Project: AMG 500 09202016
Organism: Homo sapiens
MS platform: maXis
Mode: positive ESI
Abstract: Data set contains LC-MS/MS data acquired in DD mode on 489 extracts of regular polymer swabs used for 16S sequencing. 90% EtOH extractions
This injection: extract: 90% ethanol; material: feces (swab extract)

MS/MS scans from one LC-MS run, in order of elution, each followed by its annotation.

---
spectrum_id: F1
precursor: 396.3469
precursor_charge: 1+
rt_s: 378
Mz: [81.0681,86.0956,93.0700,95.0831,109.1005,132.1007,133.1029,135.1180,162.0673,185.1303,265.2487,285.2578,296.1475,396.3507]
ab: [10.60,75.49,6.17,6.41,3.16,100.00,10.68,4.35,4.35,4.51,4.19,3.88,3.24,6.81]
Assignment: C24H45NO3, [M+H]+: FA 18:1 amide of leucine or an isomer (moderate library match). The chain is known only by its carbons and double bonds. (N-acyl amide).
Peak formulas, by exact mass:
- 81.0681: C6H9+
- 86.0956: C5H12N+
- 93.0700: C7H9+
- 109.1005: C8H13+
- 132.1007: C6H14NO2+

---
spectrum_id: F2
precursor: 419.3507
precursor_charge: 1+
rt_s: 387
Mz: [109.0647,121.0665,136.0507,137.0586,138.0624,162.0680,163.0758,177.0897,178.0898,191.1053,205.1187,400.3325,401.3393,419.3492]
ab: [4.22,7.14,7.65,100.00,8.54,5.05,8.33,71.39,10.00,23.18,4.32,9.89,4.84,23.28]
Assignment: Composition C27H47O3+; not identified further. Estimated probability 1.00.
Peak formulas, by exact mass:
- 109.0647: C7H9O+
- 137.0586: C8H9O2+
- 177.0897: C11H13O2+
- 191.1053: C12H15O2+
- 401.3393: C27H45O2+ (loss of H2O)
- 419.3492: C27H47O3+ (precursor)

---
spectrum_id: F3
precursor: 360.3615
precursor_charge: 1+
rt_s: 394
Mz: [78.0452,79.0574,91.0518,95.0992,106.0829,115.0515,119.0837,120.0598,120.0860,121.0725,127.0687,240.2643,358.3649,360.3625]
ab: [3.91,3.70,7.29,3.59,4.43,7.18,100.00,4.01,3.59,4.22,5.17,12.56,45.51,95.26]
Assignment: Composition C25H46N+; not identified further. Estimated probability 0.97.
Peak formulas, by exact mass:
- 119.0837: C9H11+
- 360.3625: C25H46N+ (precursor)

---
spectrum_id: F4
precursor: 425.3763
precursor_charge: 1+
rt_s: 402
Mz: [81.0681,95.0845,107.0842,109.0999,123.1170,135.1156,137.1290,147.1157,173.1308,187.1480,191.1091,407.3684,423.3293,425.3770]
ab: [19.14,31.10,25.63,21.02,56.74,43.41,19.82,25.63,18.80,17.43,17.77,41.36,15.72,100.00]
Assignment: Composition C30H49O+; not identified further. Estimated probability 0.99.
Peak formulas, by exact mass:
- 81.0681: C6H9+
- 95.0845: C7H11+
- 107.0842: C8H11+
- 109.0999: C8H13+
- 123.1170: C9H15+
- 135.1156: C10H15+
- 147.1157: C11H15+
- 173.1308: C13H17+
- 425.3770: C30H49O+ (precursor)
Chance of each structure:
- 6% taraxerone, CC1(C)CCC2(C)CC=C3C(C)(CCC4C3(C)CCC3C(C)(C)C(=O)CCC34C)C2C1 as [M+H]+
- 4% Protopanaxadiol, CC(C)=CCCC(C)(O)C1CCC2(C)C1C(O)CC1C3(C)CCC(O)C(C)(C)C3CCC12C as [M+H-2H2O]+
- 90% not listed

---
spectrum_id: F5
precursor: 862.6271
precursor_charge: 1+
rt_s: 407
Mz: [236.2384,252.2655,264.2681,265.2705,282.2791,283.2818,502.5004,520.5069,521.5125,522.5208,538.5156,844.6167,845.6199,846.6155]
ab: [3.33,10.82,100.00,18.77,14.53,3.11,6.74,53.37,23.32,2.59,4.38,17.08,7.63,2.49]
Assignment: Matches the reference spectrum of Hex2Cer 18:1;O2/16:0: C46H87NO13, ion [M+H]+.
Peak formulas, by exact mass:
- 252.2655: C17H34N+
- 264.2681: C18H34N+
- 520.5069: C34H66NO2+
- 522.5208: C34H68NO2+
- 538.5156: C34H68NO3+

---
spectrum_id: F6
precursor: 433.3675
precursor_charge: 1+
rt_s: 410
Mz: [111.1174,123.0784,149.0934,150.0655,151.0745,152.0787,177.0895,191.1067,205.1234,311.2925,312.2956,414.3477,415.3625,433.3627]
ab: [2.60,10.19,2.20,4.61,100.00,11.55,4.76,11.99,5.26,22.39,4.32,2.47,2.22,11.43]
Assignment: C28H49O3+; most likely C28H48O3 as [M+H]+. No structure assigned. Estimated probability 0.93.
Peak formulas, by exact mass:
- 123.0784: C8H11O+
- 151.0745: C9H11O2+
- 177.0895: C11H13O2+
- 311.2925: C20H39O2+
- 433.3627: C28H49O3+ (precursor)
Chance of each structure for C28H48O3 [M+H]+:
- 30% 13'-Hydroxy-gamma-tocopherol, Cc1c(O)cc2c(c1C)OC(C)(CCCC(C)CCCC(C)CCCC(C)CO)CC2
- 4% Cc1cc(O)c(C)c2c1OC(C)(CCCC(C)CCCC(C)CCCC(C)CO)CC2 (in silico)
- 66% not listed

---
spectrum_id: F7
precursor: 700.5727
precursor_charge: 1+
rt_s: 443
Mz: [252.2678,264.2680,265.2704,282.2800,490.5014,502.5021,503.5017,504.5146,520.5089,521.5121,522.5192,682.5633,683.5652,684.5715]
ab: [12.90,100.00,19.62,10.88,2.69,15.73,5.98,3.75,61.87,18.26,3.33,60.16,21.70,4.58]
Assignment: Lipid: HexCer 18:1;O2/16:0 (C40H77NO8, [M+H]+). Double-bond positions are not determined.
Peak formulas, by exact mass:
- 252.2678: C17H34N+
- 264.2680: C18H34N+

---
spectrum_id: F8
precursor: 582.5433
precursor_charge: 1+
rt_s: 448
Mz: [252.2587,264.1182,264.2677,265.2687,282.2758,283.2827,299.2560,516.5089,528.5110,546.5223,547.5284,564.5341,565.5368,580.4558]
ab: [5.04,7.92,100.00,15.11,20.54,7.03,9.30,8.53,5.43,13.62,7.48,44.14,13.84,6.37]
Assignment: C36H72NO4+; most likely C36H71NO4 as [M+H]+. No structure assigned. Likely class: Sphingolipids. Estimated probability 0.94.
Peak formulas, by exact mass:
- 264.2677: C18H34N+
- 282.2758: C18H36NO+
- 299.2560: C18H35O3+
- 516.5089: C35H66NO+ (loss of CH6O3)
- 528.5110: C36H66NO+ (loss of 3 H2O)
- 546.5223: C36H68NO2+ (loss of 2 H2O)
- 564.5341: C36H70NO3+ (loss of H2O)

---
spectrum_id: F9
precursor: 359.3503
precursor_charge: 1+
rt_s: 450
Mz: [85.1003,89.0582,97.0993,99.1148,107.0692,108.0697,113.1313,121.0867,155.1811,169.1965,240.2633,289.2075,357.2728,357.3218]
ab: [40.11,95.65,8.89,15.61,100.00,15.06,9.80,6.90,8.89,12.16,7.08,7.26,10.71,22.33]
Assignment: C22H47O3+; most likely C22H46O3 as [M+H]+. No structure assigned. Estimated probability 0.95.
Peak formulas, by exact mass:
- 85.1003: C6H13+
- 97.0993: C7H13+
- 107.0692: C4H11O3+
- 113.1313: C8H17+
Chance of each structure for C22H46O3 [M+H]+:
- 42% 2-(2-octadecoxyethoxy)ethanol, CCCCCCCCCCCCCCCCCCOCCOCCO
- 6% 2-[2-(16-methylheptadecoxy)ethoxy]ethanol, CC(C)CCCCCCCCCCCCCCCOCCOCCO
- 52% not listed

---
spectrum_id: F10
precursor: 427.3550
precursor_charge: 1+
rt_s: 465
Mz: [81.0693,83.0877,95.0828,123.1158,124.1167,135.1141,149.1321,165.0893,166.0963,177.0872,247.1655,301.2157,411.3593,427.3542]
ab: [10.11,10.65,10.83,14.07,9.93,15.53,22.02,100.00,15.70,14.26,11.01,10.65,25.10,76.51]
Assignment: Composition C29H47O2+; not identified further. Estimated probability 0.90.
Peak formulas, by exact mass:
- 81.0693: C6H9+
- 123.1158: C9H15+
- 149.1321: C11H17+
- 165.0893: C10H13O2+
- 301.2157: C20H29O2+
- 427.3542: C29H47O2+ (precursor)
Chance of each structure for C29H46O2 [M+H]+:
- 18% CC(C)=CCCC(C)=CCCC(C)CCCC1(C)CCc2c(C)c(O)c(C)c(C)c2O1
- 8% CC(=O)OC1=CCC2(C)C(=C1)CCC1C2CCC2(C)C(C(C)CCCC(C)C)CCC12
- 6% CC(=O)OC1=CC2CCC3C(CCC4(C)C(C(C)CCCC(C)C)CCC34)C2(C)C=C1
- 68% not listed

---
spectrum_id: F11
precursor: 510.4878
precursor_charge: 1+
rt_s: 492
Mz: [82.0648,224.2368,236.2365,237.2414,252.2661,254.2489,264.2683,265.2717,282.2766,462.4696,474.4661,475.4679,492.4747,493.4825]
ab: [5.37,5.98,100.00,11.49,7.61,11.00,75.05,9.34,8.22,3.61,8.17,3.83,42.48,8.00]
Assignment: Lipid: Cer 32:1;O2 (C32H63NO3, [M+H]+). Only the total of carbons and double bonds is known.
Peak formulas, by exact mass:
- 82.0648: C5H8N+
- 224.2368: C15H30N+
- 236.2365: C16H30N+
- 252.2661: C17H34N+
- 264.2683: C18H34N+
- 282.2766: C18H36NO+
- 474.4661: C32H60NO+ (loss of 2 H2O)
- 492.4747: C32H62NO2+ (loss of H2O)

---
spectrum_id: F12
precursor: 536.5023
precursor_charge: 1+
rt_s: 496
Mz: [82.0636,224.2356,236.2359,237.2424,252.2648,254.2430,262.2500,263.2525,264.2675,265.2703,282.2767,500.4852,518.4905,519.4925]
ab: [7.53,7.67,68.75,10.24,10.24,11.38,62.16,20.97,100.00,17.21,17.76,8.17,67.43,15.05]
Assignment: Fragments are those of a ceramide. Mass fits Cer 34:2;O2, C34H65NO3, as [M+H]+.
Peak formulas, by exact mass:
- 82.0636: C5H8N+
- 224.2356: C15H30N+
- 236.2359: C16H30N+
- 262.2500: C18H32N+
- 264.2675: C18H34N+
- 282.2767: C18H36NO+
- 518.4905: C34H64NO2+ (loss of H2O)

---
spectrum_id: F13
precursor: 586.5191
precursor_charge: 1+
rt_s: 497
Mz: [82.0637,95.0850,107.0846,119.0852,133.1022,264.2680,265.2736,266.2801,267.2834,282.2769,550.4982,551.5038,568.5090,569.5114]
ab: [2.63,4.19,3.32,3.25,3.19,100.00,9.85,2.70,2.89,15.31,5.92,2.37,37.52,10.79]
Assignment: C38H68NO3+; most likely C38H67NO3 as [M+H]+. No structure assigned. Likely class: Sphingolipids. Estimated probability 0.94.
Peak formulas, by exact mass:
- 95.0850: C7H11+
- 264.2680: C18H34N+
- 282.2769: C18H36NO+

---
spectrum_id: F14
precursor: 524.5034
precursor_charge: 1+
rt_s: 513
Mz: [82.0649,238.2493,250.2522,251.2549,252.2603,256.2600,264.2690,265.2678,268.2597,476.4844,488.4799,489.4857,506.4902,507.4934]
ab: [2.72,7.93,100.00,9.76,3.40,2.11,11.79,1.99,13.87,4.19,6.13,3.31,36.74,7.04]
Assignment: C33H66NO3+; most likely C33H65NO3 as [M+H]+. No structure assigned. Likely class: Sphingolipids. Estimated probability 0.97.
Peak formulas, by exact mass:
- 250.2522: C17H32N+
- 268.2597: C17H34NO+
- 488.4799: C33H62NO+ (loss of 2 H2O)
- 506.4902: C33H64NO2+ (loss of H2O)

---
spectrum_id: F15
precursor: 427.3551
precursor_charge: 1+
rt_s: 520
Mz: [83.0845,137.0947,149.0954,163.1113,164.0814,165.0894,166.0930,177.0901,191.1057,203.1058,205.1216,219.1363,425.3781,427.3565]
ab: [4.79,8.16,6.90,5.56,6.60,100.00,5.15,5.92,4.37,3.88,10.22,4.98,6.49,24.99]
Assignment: Composition C29H47O2+; not identified further. Likely class: Prenol lipids. Estimated probability 0.94.
Peak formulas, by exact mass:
- 83.0845: C6H11+
- 137.0947: C9H13O+
- 149.0954: C10H13O+
- 163.1113: C11H15O+
- 165.0894: C10H13O2+
- 177.0901: C11H13O2+
- 191.1057: C12H15O2+
- 205.1216: C13H17O2+
- 219.1363: C14H19O2+
- 427.3565: C29H47O2+ (precursor)
